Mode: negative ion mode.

{"spectrum_id": "S1", "precursor_mz": 85.0044, "z": "1-", "ce": 35, "peakList": [[85.0041, 100, "precursor"], [68.0014, 7, "C2N2O-•"], [57.9932, 8, "CNO2- (HCN lost)"], [52.0263, 4]]}
-> C2HN2O2-; most likely C2H2N2O2 as [M-H]-. No structure assigned. Retention 8.9 min.
Ranked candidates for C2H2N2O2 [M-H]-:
  1-cyano-N-hydroxyformamide, N#CC(=O)NO, p=30%
  Furoxan, [O-][n+]1ccno1, p=13%
  none of these, p=57%

{"spectrum_id": "S2", "precursor_mz": 133.0144, "z": "1-", "ce": 35, "peakList": [[133.0139, 27, "precursor"], [116.0068, 3], [115.0033, 100, "C4H3O4- (H2O lost)"], [96.9693, 19], [89.0544, 2], [89.0436, 4], [89.0242, 8, "C3H5O3- (CO2 lost)"], [86.8735, 2], [78.9587, 14], [73.0292, 6], [72.9929, 17, "C2HO3- (C2H4O2 lost)"], [71.0135, 64, "C3H3O2- (CH2O3 lost)"], [59.0135, 5, "C2H3O2- (C2H2O3 lost)"]]}
-> Composition C4H5O5-; not identified further. Possibly formed in the source. Retention 8.9 min.

{"spectrum_id": "S3", "precursor_mz": 134.0473, "z": "1-", "ce": 35, "peakList": [[134.0468, 100, "precursor"], [107.0360, 36, "C4H3N4- (HCN lost)"], [92.0251, 11, "C4H2N3- (CH2N2 lost)"], [68.0251, 1], [65.0142, 3, "C3HN2- (C2H3N3 lost)"]]}
-> [M-H]- of Adenine (C5H5N5); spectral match. n1cnc(N)c2nc[nH]c12 Isomers are not excluded. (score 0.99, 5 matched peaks). Retention 9.0 min.

{"spectrum_id": "S4", "precursor_mz": 191.0199, "z": "1-", "ce": 35, "peakList": [[191.0196, 9, "precursor"], [129.0191, 5, "C5H5O4- (CH2O3 lost)"], [111.0085, 100, "C5H3O3- (CH4O4 lost)"], [87.0085, 49, "C3H3O3- (C3H4O4 lost)"], [85.0292, 27, "C4H5O2- (C2H2O5 lost)"], [67.0187, 5, "C4H3O- (C2H4O6 lost)"], [57.0343, 9, "C3H5O- (C3H2O6 lost)"]]}
-> Citric acid, C6H8O7, [M-H]-, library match (level 2). SMILES O=C(O)CC(O)(CC(=O)O)C(=O)O Regioisomers cannot be ruled out by MS2. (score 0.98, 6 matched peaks). Retention 9.0 min.

{"spectrum_id": "S5", "precursor_mz": 132.0303, "z": "1-", "ce": 35, "peakList": [[132.0298, 37, "precursor"], [123.0938, 2], [115.0033, 29, "C4H3O4- (NH3 lost)"], [114.0195, 7, "C4H4NO3- (H2O lost)"], [112.9344, 2], [103.9697, 2], [88.0401, 100, "C3H6NO2- (CO2 lost)"], [77.1086, 3], [72.0088, 3], [71.0135, 22, "C3H3O2- (CH3NO2 lost)"], [66.0287, 3], [63.0397, 2]]}
-> C4H7NO4, seen as [M-H]-; assigned to Aspartic acid, NC(CC(=O)O)C(=O)O. Retention 9.0 min.
Ranked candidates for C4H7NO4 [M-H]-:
  Aspartic acid, NC(CC(=O)O)C(=O)O, p=97%
  none of these, p=3%

{"spectrum_id": "S6", "precursor_mz": 134.0473, "z": "1-", "ce": 35, "peakList": [[134.0468, 100, "precursor"], [107.0360, 38, "C4H3N4- (HCN lost)"], [92.0251, 11, "C4H2N3- (CH2N2 lost)"], [68.0251, 1], [65.0142, 3, "C3HN2- (C2H3N3 lost)"]]}
-> C5H5N5, seen as [M-H]-; assigned to Adenine, Nc1nc[nH]c2ncnc1-2. Retention 9.0 min.
Ranked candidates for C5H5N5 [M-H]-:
  Adenine, Nc1nc[nH]c2ncnc1-2, p=95%
  none of these, p=5%

{"spectrum_id": "S7", "precursor_mz": 357.1038, "z": "1-", "ce": 35, "peakList": [[357.1035, 100, "precursor"], [259.0222, 2], [258.8846, 1], [236.9025, 1], [221.0665, 1, "C8H13O7- (C4H8O5 lost)"], [195.0509, 1, "C6H11O7- (C6H10O5 lost)"], [179.0561, 1, "C6H11O6- (C6H10O6 lost)"], [177.0403, 3, "C6H9O6- (C6H12O6 lost)"], [161.0454, 1, "C6H9O5- (C6H12O7 lost)"], [159.0298, 7, "C6H7O5- (C6H14O7 lost)"], [141.0192, 3, "C6H5O4-"], [131.0349, 3, "C5H7O4-"], [129.0193, 18, "C5H5O4-"], [119.0349, 4, "C4H7O4-"], [113.0243, 5, "C5H5O3-"], [111.0087, 3, "C5H3O3-"], [101.0243, 11, "C4H5O3-"], [99.0087, 5, "C4H3O3-"], [96.9695, 6], [95.0138, 1, "C5H3O2-"], [89.0243, 11, "C3H5O3-"], [87.0087, 2, "C3H3O3-"], [85.0294, 7, "C4H5O2-"], [83.0138, 1, "C4H3O2-"], [78.9590, 2], [75.0086, 32, "C2H3O3-"], [73.0294, 2, "C3H5O2-"], [71.0137, 12, "C3H3O2-"]]}
-> Lactobionic acid, C12H22O12, [M-H]-, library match (level 2). SMILES O=C(O)C(O)C(O)C(OC1OC(CO)C(O)C(O)C1O)C(O)CO No standard was run, so an isomer is possible. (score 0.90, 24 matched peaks). Retention 9.0 min.

{"spectrum_id": "S8", "precursor_mz": 133.0143, "z": "1-", "ce": 35, "peakList": [[133.0139, 33, "precursor"], [116.0071, 3], [115.0033, 100, "C4H3O4- (H2O lost)"], [96.9693, 22], [89.0544, 3], [89.0241, 8, "C3H5O3- (CO2 lost)"], [78.9588, 20], [78.0992, 2], [75.0086, 6, "C2H3O3- (C2H2O2 lost)"], [73.0293, 6], [72.9928, 25, "C2HO3- (C2H4O2 lost)"], [71.0136, 81, "C3H3O2- (CH2O3 lost)"], [60.0901, 2], [59.0135, 9, "C2H3O2- (C2H2O3 lost)"]]}
-> Composition C4H5O5-; not identified further. Possibly formed in the source. Retention 9.0 min.

{"spectrum_id": "S9", "precursor_mz": 111.0089, "z": "1-", "ce": 35, "peakList": [[111.0085, 100, "precursor"], [104.8832, 4], [77.9575, 3], [67.0187, 60, "C4H3O- (CO2 lost)"], [62.9460, 4], [55.0187, 6, "C3H3O- (C2O2 lost)"]]}
-> Composition C5H3O3-; not identified further. Possibly formed in the source. Retention 9.0 min.

{"spectrum_id": "S10", "precursor_mz": 89.0245, "z": "1-", "ce": 35, "peakList": [[89.0242, 100, "precursor"], [82.0556, 3], [71.0137, 5, "C3H3O2- (H2O lost)"], [63.9414, 3], [60.9928, 6, "CHO3- (C2H4 lost)"], [59.0135, 20, "C2H3O2- (CH2O lost)"]]}
-> Composition C3H5O3-; not identified further. Retention 9.1 min.

{"spectrum_id": "S11", "precursor_mz": 191.0198, "z": "1-", "ce": 35, "peakList": [[191.0195, 9, "precursor"], [129.0191, 6, "C5H5O4- (CH2O3 lost)"], [111.0085, 100, "C5H3O3- (CH4O4 lost)"], [87.0085, 50, "C3H3O3- (C3H4O4 lost)"], [85.0293, 27, "C4H5O2- (C2H2O5 lost)"], [67.0187, 4, "C4H3O- (C2H4O6 lost)"], [57.0343, 8, "C3H5O- (C3H2O6 lost)"]]}
-> C6H8O7, seen as [M-H]-. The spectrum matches Citric acid, O=C(O)CC(O)(CC(=O)O)C(=O)O (MSI level 2). Stereochemistry is not determined. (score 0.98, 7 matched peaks). Retention 9.1 min.

{"spectrum_id": "S12", "precursor_mz": 134.0473, "z": "1-", "ce": 35, "peakList": [[134.0468, 100, "precursor"], [107.0360, 39, "C4H3N4- (HCN lost)"], [92.0251, 11, "C4H2N3- (CH2N2 lost)"], [68.0252, 1], [65.0142, 3, "C3HN2- (C2H3N3 lost)"]]}
-> Neutral formula C5H5N5 ([M-H]-); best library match Adenine, SMILES Nc1ncnc2[nH]cnc12. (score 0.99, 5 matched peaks). Retention 9.1 min.

{"spectrum_id": "S13", "precursor_mz": 191.0199, "z": "1-", "ce": 35, "peakList": [[191.0196, 8, "precursor"], [129.0191, 6, "C5H5O4- (CH2O3 lost)"], [111.0085, 100, "C5H3O3- (CH4O4 lost)"], [87.0085, 51, "C3H3O3- (C3H4O4 lost)"], [85.0292, 28, "C4H5O2- (C2H2O5 lost)"], [67.0187, 5, "C4H3O- (C2H4O6 lost)"], [57.0343, 9, "C3H5O- (C3H2O6 lost)"]]}
-> [M-H]- of Citric acid (C6H8O7); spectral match. O=C(O)CC(O)(CC(=O)O)C(=O)O. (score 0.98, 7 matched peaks). Retention 9.2 min.

{"spectrum_id": "S14", "precursor_mz": 134.0473, "z": "1-", "ce": 35, "peakList": [[134.0469, 100, "precursor"], [107.0361, 37, "C4H3N4- (HCN lost)"], [92.0252, 11, "C4H2N3- (CH2N2 lost)"], [68.0251, 1], [65.0142, 3, "C3HN2- (C2H3N3 lost)"]]}
-> C5H5N5, seen as [M-H]-; assigned to Adenine, Nc1nc[nH]c2ncnc1-2. Retention 9.2 min.
Ranked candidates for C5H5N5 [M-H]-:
  Adenine, Nc1nc[nH]c2ncnc1-2, p=95%
  none of these, p=5%

{"spectrum_id": "S15", "precursor_mz": 89.0244, "z": "1-", "ce": 35, "peakList": [[89.0242, 100, "precursor"], [71.0138, 5, "C3H3O2- (H2O lost)"], [62.9977, 3], [60.9929, 6, "CHO3- (C2H4 lost)"], [59.0577, 3], [59.0136, 26, "C2H3O2- (CH2O lost)"]]}
-> Composition C3H5O3-; not identified further. Retention 9.2 min.

{"spectrum_id": "S16", "precursor_mz": 133.0143, "z": "1-", "ce": 35, "peakList": [[133.0139, 28, "precursor"], [125.9621, 4], [120.0446, 4], [115.0033, 100, "C4H3O4- (H2O lost)"], [101.0876, 4], [96.9693, 25], [91.0174, 4], [89.8677, 4], [89.0544, 7], [89.0242, 7, "C3H5O3- (CO2 lost)"], [78.9588, 28], [73.0293, 9], [72.9929, 30, "C2HO3- (C2H4O2 lost)"], [71.0136, 90, "C3H3O2- (CH2O3 lost)"], [59.0136, 9, "C2H3O2- (C2H2O3 lost)"]]}
-> Composition C4H5O5-; not identified further. Possibly formed in the source. Retention 9.2 min.

{"spectrum_id": "S17", "precursor_mz": 357.1038, "z": "1-", "ce": 35, "peakList": [[357.1032, 100, "precursor"], [259.0220, 2], [221.0663, 1, "C8H13O7- (C4H8O5 lost)"], [195.0509, 1, "C6H11O7- (C6H10O5 lost)"], [179.0560, 1, "C6H11O6- (C6H10O6 lost)"], [177.0402, 3, "C6H9O6- (C6H12O6 lost)"], [161.0454, 1, "C6H9O5- (C6H12O7 lost)"], [159.0298, 6, "C6H7O5- (C6H14O7 lost)"], [143.0349, 1, "C6H7O4-"], [141.0192, 3, "C6H5O4-"], [131.0348, 2, "C5H7O4-"], [129.0192, 17, "C5H5O4-"], [119.0349, 3, "C4H7O4-"], [113.0243, 5, "C5H5O3-"], [111.0087, 3, "C5H3O3-"], [101.0243, 10, "C4H5O3-"], [99.0086, 4, "C4H3O3-"], [96.9695, 3], [95.0137, 1, "C5H3O2-"], [89.0243, 11, "C3H5O3-"], [87.0087, 2, "C3H3O3-"], [85.0294, 6, "C4H5O2-"], [83.0137, 1, "C4H3O2-"], [78.9590, 1], [75.0086, 29, "C2H3O3-"], [73.0294, 1, "C3H5O2-"], [71.0137, 11, "C3H3O2-"]]}
-> C12H22O12, seen as [M-H]-. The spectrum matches Lactobionic acid, C(O)(CO)C(OC1OC(CO)C(O)C(O)C1O)C(O)C(O)C(=O)O (MSI level 2). Regioisomers cannot be ruled out by MS2. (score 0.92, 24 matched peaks). Retention 9.2 min.

{"spectrum_id": "S18", "precursor_mz": 191.0198, "z": "1-", "ce": 35, "peakList": [[191.0196, 8, "precursor"], [129.0191, 6, "C5H5O4- (CH2O3 lost)"], [111.0085, 100, "C5H3O3- (CH4O4 lost)"], [87.0085, 50, "C3H3O3- (C3H4O4 lost)"], [85.0293, 25, "C4H5O2- (C2H2O5 lost)"], [67.0187, 4, "C4H3O- (C2H4O6 lost)"], [57.0343, 8, "C3H5O- (C3H2O6 lost)"]]}
-> [M-H]- of Citric acid (C6H8O7); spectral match. O=C(O)CC(O)(CC(=O)O)C(=O)O A positional isomer or stereoisomer could give the same spectrum. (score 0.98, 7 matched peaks). Retention 9.2 min.

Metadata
Source: Homo sapiens
Acquired on: Thermo Orbitrap Fusion Lumos Tribrid
This injection: clinical group: leukemia; material: pre-infusion CD19 CAR-T cells; method: HILIC negative mode; sample source: CAR-T cells; outcome: Long term responders
Dataset: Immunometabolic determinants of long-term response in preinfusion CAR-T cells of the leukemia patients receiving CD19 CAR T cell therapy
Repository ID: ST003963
